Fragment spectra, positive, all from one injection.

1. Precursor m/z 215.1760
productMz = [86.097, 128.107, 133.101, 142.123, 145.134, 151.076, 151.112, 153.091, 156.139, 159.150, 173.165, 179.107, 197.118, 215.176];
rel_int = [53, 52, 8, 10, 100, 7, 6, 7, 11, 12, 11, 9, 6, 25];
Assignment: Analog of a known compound (CCC(=O)NCCCCCNC(C)=O); mass difference +14.0157, +CH2. So [M+H]+ of C11H22N2O2. The scaffold is a hypothesis. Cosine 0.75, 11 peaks. Elutes at 1.9 min.
Peaks: 86.097 C5H12N+ loss of C6H11NO2; 128.107 C7H14NO+ loss of C4H9NO; 142.123 C8H16NO+ loss of C3H7NO; 145.134 C7H17N2O+ loss of C4H6O; 156.139 C9H18NO+ loss of C2H5NO; 159.150 C8H19N2O+ loss of C3H4O; 173.165 C9H21N2O+ loss of C2H2O; 215.176 C11H23N2O2+ (precursor)

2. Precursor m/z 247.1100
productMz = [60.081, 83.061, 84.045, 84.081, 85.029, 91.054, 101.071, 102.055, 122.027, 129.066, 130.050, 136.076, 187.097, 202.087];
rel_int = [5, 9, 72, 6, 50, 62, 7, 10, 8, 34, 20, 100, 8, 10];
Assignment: Likely formula C13H14N2O3 ([M+H]+, ion C13H15N2O3+). Elutes at 1.9 min.
Ranked candidates: Phenylacetylglutamine, NC(=O)CCC(NC(=O)Cc1ccccc1)C(=O)O as [M+H-H2O]+ 0.08; Antineoplaston A10, O=C1CCC(NC(=O)Cc2ccccc2)C(=O)N1 as [M+H]+ 0.05; none of these 0.87
Peaks: 60.081 C3H10N+ loss of C10H5NO3; 83.061 C4H7N2+ loss of C9H8O3; 84.045 C4H6NO+ loss of C9H9NO2; 84.081 C5H10N+ loss of C8H5NO3; 85.029 C4H5O2+ loss of C9H10N2O; 91.054 C7H7+ loss of C6H8N2O3; 101.071 C4H9N2O+ loss of C9H6O2; 102.055 C4H8NO2+ loss of C9H7NO; 129.066 C5H9N2O2+ loss of C8H6O; 130.050 C5H8NO3+ loss of C8H7N; 136.076 C8H10NO+ loss of C5H5NO2; 202.087 C12H12NO2+ loss of CH3NO

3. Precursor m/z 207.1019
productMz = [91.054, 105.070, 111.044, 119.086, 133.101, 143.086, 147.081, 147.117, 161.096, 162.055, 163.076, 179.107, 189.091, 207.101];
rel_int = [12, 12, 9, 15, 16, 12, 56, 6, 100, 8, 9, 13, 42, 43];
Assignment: Ion formula C12H15O3+; adduct and structure open. Elutes at 1.9 min.
Peaks: 91.054 C7H7+ loss of C5H8O3; 105.070 C8H9+ loss of C4H6O3; 111.044 C6H7O2+ loss of C6H8O; 119.086 C9H11+ loss of C3H4O3; 133.101 C10H13+ loss of C2H2O3; 143.086 C11H11+ loss of CH2O2 + H2O; 147.081 C10H11O+ loss of C2H4O2; 161.096 C11H13O+ loss of CH2O2; 163.076 C10H11O2+ loss of C2H4O; 179.107 C11H15O2+ loss of CO; 189.091 C12H13O2+ loss of H2O; 207.101 C12H15O3+ (precursor)

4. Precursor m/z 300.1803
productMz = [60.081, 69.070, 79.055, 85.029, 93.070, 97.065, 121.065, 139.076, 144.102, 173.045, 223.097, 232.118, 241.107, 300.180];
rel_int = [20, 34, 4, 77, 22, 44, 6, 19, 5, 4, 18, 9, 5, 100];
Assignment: [M+H]+ of CAR 8:2;O, C15H25NO5 (rule-based lipid annotation). Only the carbons, unsaturation and extra oxygens of the chain are known. Elutes at 1.9 min.
Peaks: 60.081 C3H10N+; 69.070 C5H9+; 79.055 C6H7+; 85.029 C4H5O2+; 93.070 C7H9+; 97.065 C6H9O+; 121.065 C8H9O+ loss of C7H17NO4; 139.076 C8H11O2+ loss of C7H15NO3; 144.102 C7H14NO2+ loss of C8H12O3; 173.045 C7H9O5+ loss of C8H17N; 223.097 C12H15O4+ loss of C3H11NO; 232.118 C10H18NO5+ loss of C5H8; 241.107 C12H17O5+ loss of C3H9N; 300.180 C15H26NO5+ (precursor)

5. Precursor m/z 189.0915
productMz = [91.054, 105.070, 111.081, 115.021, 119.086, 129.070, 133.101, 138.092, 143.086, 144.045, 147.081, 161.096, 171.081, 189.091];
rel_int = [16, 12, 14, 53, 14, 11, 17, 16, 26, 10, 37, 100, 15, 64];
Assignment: Ion formula C12H13O2+; adduct and structure open. Elutes at 1.9 min.
Ranked candidates for C12H14O3 [M+H-H2O]+: 7-(5-oxocyclopenten-1-yl)hept-5-ynoic acid, O=C(O)CCCC#CCC1=CCCC1=O 0.09; none of these 0.91
Peaks: 91.054 C7H7+ loss of C5H6O2; 105.070 C8H9+ loss of C4H4O2; 119.086 C9H11+ loss of C3H2O2; 129.070 C10H9+ loss of C2H4O2; 133.101 C10H13+ loss of C2O2; 143.086 C11H11+ loss of CH2O2; 147.081 C10H11O+ loss of C2H2O; 161.096 C11H13O+ loss of CO; 171.081 C12H11O+ loss of H2O; 189.091 C12H13O2+ (precursor)

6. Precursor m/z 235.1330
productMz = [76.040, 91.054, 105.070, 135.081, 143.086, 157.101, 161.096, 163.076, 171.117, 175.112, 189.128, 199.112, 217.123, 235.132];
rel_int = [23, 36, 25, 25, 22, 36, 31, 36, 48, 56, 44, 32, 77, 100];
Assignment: Ion formula C14H19O3+; adduct and structure open. Possibly formed in the source. Elutes at 1.9 min.
Peaks: 91.054 C7H7+ loss of C7H12O3; 105.070 C8H9+ loss of C6H10O3; 135.081 C9H11O+ loss of C5H8O2; 143.086 C11H11+ loss of C3H8O3; 157.101 C12H13+ loss of C2H6O3; 161.096 C11H13O+ loss of C3H6O2; 163.076 C10H11O2+ loss of C4H8O; 171.117 C13H15+ loss of CH2O2 + H2O; 175.112 C12H15O+ loss of C2H4O2; 189.128 C13H17O+ loss of CH2O2; 199.112 C14H15O+ loss of 2 H2O; 217.123 C14H17O2+ loss of H2O; 235.132 C14H19O3+ (precursor)

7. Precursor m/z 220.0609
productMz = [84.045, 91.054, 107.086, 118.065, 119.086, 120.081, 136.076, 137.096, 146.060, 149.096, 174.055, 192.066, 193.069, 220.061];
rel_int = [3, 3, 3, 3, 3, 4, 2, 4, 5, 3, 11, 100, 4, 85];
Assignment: Likely formula C11H9NO4 ([M+H]+, ion C11H10NO4+). Elutes at 1.9 min.
Ranked candidates for C11H9NO4 [M+H]+: 4-hydroxy-8-methoxyquinoline-2-carboxylic acid, COc1cccc2c(O)cc(C(=O)O)nc12 0.21; 3-hydroxy-1-methyl-4-oxoquinoline-2-carboxylic acid, Cn1c(C(=O)O)c(O)c(=O)c2ccccc21 0.03; none of these 0.76
Peaks: 146.060 C9H8NO+ loss of C2H2O3; 174.055 C10H8NO2+ loss of CH2O2; 192.066 C10H10NO3+ loss of CO; 220.061 C11H10NO4+ (precursor)

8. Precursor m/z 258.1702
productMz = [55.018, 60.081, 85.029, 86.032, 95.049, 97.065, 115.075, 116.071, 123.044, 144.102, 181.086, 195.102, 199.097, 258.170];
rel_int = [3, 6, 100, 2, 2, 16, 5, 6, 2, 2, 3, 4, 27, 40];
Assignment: Fragments are those of a acylcarnitine. Mass fits CAR 6:1, C13H23NO4, as [M+H]+. The chain is known only by its carbons and double bonds. Elutes at 1.9 min.
Peaks: 60.081 C3H10N+ loss of C10H14O4; 85.029 C4H5O2+ loss of C9H19NO2; 97.065 C6H9O+ loss of C7H15NO3; 115.075 C6H11O2+ loss of C7H13NO2; 116.071 C5H10NO2+ loss of C8H14O2; 199.097 C10H15O4+ loss of C3H9N; 258.170 C13H24NO4+ (precursor)

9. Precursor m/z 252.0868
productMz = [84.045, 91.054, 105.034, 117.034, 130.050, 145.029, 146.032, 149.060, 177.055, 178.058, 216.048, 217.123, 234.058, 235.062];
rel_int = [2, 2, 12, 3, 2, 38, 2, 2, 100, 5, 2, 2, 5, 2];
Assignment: Ion formula C12H14NO5+; adduct and structure open. Elutes at 1.9 min.
Peaks: 105.034 C7H5O+ loss of C5H9NO4; 145.029 C9H5O2+ loss of C3H9NO3; 177.055 C10H9O3+ loss of C2H5NO2

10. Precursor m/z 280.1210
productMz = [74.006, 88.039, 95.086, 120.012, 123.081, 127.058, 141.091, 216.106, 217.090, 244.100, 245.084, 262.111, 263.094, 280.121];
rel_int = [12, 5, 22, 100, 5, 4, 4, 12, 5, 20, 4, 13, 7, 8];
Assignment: Likely formula C11H21NO5S ([M+H]+, ion C11H22NO5S+). Elutes at 2.0 min.
Ranked candidates for C11H21NO5S [M+H]+: CCCCCC(O)C(SCC(N)C(=O)O)C(=O)O (in silico) 0.15; none of these 0.85
Peaks: 74.006 C2H4NS+; 88.039 C3H6NO2+ loss of C8H16O3S; 95.086 C7H11+ loss of C4H11NO5S; 120.012 C3H6NO2S+ loss of C8H16O3; 123.081 C8H11O+ loss of C3H11NO4S; 127.058 C7H11S+ loss of C4H11NO5; 141.091 C8H13O2+ loss of C3H9NO3S; 216.106 C10H18NO2S+ loss of CH2O2 + H2O; 217.090 C10H17O3S+ loss of CH5NO2; 244.100 C11H18NO3S+ loss of 2 H2O; 245.084 C11H17O4S+ loss of H2O + NH3; 262.111 C11H20NO4S+ loss of H2O; 263.094 C11H19O5S+ loss of NH3; 280.121 C11H22NO5S+ (precursor)

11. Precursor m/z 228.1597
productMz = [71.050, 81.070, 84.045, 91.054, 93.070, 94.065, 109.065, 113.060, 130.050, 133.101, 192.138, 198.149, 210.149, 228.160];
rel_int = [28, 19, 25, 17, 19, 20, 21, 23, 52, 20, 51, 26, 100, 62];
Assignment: Ion formula C12H22NO3+; adduct and structure open. Elutes at 2.0 min.
Peaks: 71.050 C4H7O+ loss of C8H15NO2; 81.070 C6H9+ loss of C6H13NO3; 84.045 C4H6NO+ loss of C8H16O2; 91.054 C7H7+ loss of C5H15NO3; 93.070 C7H9+ loss of C5H13NO3; 94.065 C6H8N+ loss of C6H14O3; 109.065 C7H9O+ loss of C5H13NO2; 113.060 C6H9O2+ loss of C6H13NO; 130.050 C5H8NO3+ loss of C7H14; 133.101 C10H13+ loss of C2H9NO3; 192.138 C12H18NO+ loss of 2 H2O; 198.149 C11H20NO2+ loss of CH2O; 210.149 C12H20NO2+ loss of H2O; 228.160 C12H22NO3+ (precursor)

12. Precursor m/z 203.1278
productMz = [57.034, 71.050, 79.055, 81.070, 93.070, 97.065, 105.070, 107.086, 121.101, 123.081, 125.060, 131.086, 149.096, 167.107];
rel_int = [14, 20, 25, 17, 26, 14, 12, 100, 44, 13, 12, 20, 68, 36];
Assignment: Likely formula C10H18O4 ([M+H]+, ion C10H19O4+). Elutes at 2.0 min.
Peaks: 57.034 C3H5O+ loss of C7H14O3; 71.050 C4H7O+ loss of C6H12O3; 79.055 C6H7+ loss of C4H12O4; 81.070 C6H9+ loss of C4H10O4; 93.070 C7H9+ loss of C3H10O4; 97.065 C6H9O+ loss of C4H10O3; 105.070 C8H9+ loss of C2H10O4; 107.086 C8H11+ loss of C2H8O4; 121.101 C9H13+ loss of CH6O4; 123.081 C8H11O+ loss of C2H8O3; 125.060 C7H9O2+ loss of C3H10O2; 131.086 C10H11+ loss of H8O4; 149.096 C10H13O+ loss of 3 H2O; 167.107 C10H15O2+ loss of 2 H2O

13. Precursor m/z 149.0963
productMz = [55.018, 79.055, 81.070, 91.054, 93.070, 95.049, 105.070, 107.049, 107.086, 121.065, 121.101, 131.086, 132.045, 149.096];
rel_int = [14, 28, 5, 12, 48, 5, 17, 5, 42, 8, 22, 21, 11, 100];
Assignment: Ion formula C10H13O+; adduct and structure open. Elutes at 2.0 min.
Peaks: 55.018 C3H3O+ loss of C7H10; 79.055 C6H7+ loss of C4H6O; 81.070 C6H9+ loss of C4H4O; 91.054 C7H7+ loss of C3H6O; 93.070 C7H9+ loss of C3H4O; 95.049 C6H7O+ loss of C4H6; 105.070 C8H9+ loss of C2H4O; 107.049 C7H7O+ loss of C3H6; 107.086 C8H11+ loss of C2H2O; 121.065 C8H9O+ loss of C2H4; 121.101 C9H13+ loss of CO; 131.086 C10H11+ loss of H2O; 149.096 C10H13O+ (precursor)

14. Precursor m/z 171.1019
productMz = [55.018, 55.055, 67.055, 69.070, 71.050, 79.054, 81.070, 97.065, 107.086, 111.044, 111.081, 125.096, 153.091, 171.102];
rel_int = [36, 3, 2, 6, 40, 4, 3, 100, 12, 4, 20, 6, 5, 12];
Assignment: Likely formula C9H14O3 ([M+H]+, ion C9H15O3+). Elutes at 2.0 min.
Peaks: 55.018 C3H3O+ loss of C6H12O2; 69.070 C5H9+ loss of C4H6O3; 71.050 C4H7O+ loss of C5H8O2; 97.065 C6H9O+ loss of C3H6O2; 107.086 C8H11+ loss of CH2O2 + H2O; 111.044 C6H7O2+ loss of C3H8O; 111.081 C7H11O+ loss of C2H4O2; 125.096 C8H13O+ loss of CH2O2; 153.091 C9H13O2+ loss of H2O; 171.102 C9H15O3+ (precursor)

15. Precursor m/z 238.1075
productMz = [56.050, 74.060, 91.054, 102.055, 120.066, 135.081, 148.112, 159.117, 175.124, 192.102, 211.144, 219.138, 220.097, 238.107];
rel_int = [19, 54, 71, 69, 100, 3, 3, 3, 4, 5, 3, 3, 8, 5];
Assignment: Level 2: C12H15NO4 | [M+H]+ | C(C)(O)C(NC(=O)Cc1ccccc1)C(=O)O. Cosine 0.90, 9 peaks. Elutes at 2.0 min.
Peaks: 56.050 C3H6N+ loss of C9H10O4; 74.060 C3H8NO+ loss of C9H8O3; 91.054 C7H7+ benzyl/tropylium; 102.055 C4H8NO2+ loss of C8H8O2; 120.066 C4H10NO3+ (piece *NC(C(=O)O)C(C)O); 192.102 C11H14NO2+ loss of CH2O2; 220.097 C12H14NO3+ loss of H2O; 238.107 C12H16NO4+ (precursor)

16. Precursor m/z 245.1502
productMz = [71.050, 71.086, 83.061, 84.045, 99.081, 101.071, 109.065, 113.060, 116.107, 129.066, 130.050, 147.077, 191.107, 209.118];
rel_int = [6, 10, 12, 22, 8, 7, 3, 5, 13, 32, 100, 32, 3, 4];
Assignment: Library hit: CCCCCC(=O)NC(CCC(N)=O)C(=O)O; C11H20N2O4; [M+H]+. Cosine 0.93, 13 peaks. Elutes at 2.0 min.
Peaks: 71.086 C5H11+ (piece *CCCCC); 83.061 C4H7N2+ loss of C7H14O4; 84.045 C4H6NO+ loss of C7H15NO3; 99.081 C6H11O+ (piece *C(=O)CCCCC); 101.071 C4H9N2O+ loss of C7H12O3; 116.107 C6H14NO+ (piece *NC(=O)CCCCC); 129.066 C5H9N2O2+ loss of C6H12O2; 130.050 C5H8NO3+ (piece *C(CCC(N)=O)C(=O)O); 147.077 C5H11N2O3+ (piece *NC(CCC(N)=O)C(=O)O)

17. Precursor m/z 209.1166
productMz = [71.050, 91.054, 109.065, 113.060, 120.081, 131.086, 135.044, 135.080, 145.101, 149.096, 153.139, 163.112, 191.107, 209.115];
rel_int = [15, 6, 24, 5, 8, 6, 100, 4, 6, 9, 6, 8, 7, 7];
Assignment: Ion formula C12H17O3+; adduct and structure open. Elutes at 2.0 min.
Peaks: 71.050 C4H7O+ loss of C8H10O2; 91.054 C7H7+ loss of C5H10O3; 109.065 C7H9O+ loss of C5H8O2; 113.060 C6H9O2+ loss of C6H8O; 131.086 C10H11+ loss of C2H6O3; 135.044 C8H7O2+ loss of C4H10O; 135.080 C9H11O+ loss of C3H6O2; 145.101 C11H13+ loss of CH2O2 + H2O; 149.096 C10H13O+ loss of C2H4O2; 163.112 C11H15O+ loss of CH2O2; 191.107 C12H15O2+ loss of H2O

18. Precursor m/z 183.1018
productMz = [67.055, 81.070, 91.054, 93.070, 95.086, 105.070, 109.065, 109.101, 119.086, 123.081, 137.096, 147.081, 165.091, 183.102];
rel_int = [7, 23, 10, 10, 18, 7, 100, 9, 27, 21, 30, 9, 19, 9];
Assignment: Ion formula C10H15O3+; adduct and structure open. Elutes at 2.1 min.
Peaks: 67.055 C5H7+ loss of C5H8O3; 81.070 C6H9+ loss of C4H6O3; 91.054 C7H7+ loss of C3H8O3; 93.070 C7H9+ loss of C3H6O3; 95.086 C7H11+ loss of C3H4O3; 105.070 C8H9+ loss of C2H6O3; 109.065 C7H9O+ loss of C3H6O2; 109.101 C8H13+ loss of C2H2O3; 119.086 C9H11+ loss of CH2O2 + H2O; 123.081 C8H11O+ loss of C2H4O2; 137.096 C9H13O+ loss of CH2O2; 147.081 C10H11O+ loss of 2 H2O; 165.091 C10H13O2+ loss of H2O; 183.102 C10H15O3+ (precursor)

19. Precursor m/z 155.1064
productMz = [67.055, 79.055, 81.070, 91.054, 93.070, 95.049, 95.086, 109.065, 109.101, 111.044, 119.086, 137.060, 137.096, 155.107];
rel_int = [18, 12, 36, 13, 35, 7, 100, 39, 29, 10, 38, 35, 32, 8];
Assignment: Ion formula C9H15O2+; adduct and structure open. Elutes at 2.1 min.
Peaks: 67.055 C5H7+ loss of C4H8O2; 79.055 C6H7+ loss of C3H8O2; 81.070 C6H9+ loss of C3H6O2; 91.054 C7H7+ loss of C2H8O2; 93.070 C7H9+ loss of C2H6O2; 95.049 C6H7O+ loss of C3H8O; 95.086 C7H11+ loss of C2H4O2; 109.065 C7H9O+ loss of C2H6O; 109.101 C8H13+ loss of CH2O2; 111.044 C6H7O2+ loss of C3H8; 119.086 C9H11+ loss of 2 H2O; 137.096 C9H13O+ loss of H2O; 155.107 C9H15O2+ (precursor)

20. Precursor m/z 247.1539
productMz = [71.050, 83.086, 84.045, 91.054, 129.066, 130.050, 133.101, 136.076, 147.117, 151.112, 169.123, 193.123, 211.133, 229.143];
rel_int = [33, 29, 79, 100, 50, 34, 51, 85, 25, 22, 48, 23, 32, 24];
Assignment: Ion formula C12H23O5+; adduct and structure open. Elutes at 2.1 min.
Peaks: 71.050 C4H7O+ loss of C8H16O4; 83.086 C6H11+ loss of C6H12O5; 91.054 C7H7+ loss of C5H16O5; 133.101 C10H13+ loss of C2H10O5; 147.117 C11H15+ loss of CH8O5; 151.112 C10H15O+ loss of C2H8O4; 169.123 C10H17O2+ loss of C2H6O3; 193.123 C12H17O2+ loss of 3 H2O; 211.133 C12H19O3+ loss of 2 H2O; 229.143 C12H21O4+ loss of H2O

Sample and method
Organism: Homo sapiens
Acquired on: Q Exactive
Preparation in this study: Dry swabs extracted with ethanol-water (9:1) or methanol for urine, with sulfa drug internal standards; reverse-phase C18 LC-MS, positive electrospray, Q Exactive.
Material: urine
Clinical group: healthy
Extract: methanol
Method: C18 positive ESI, Q Exactive
Study: Amerindians UrbanizationGradient
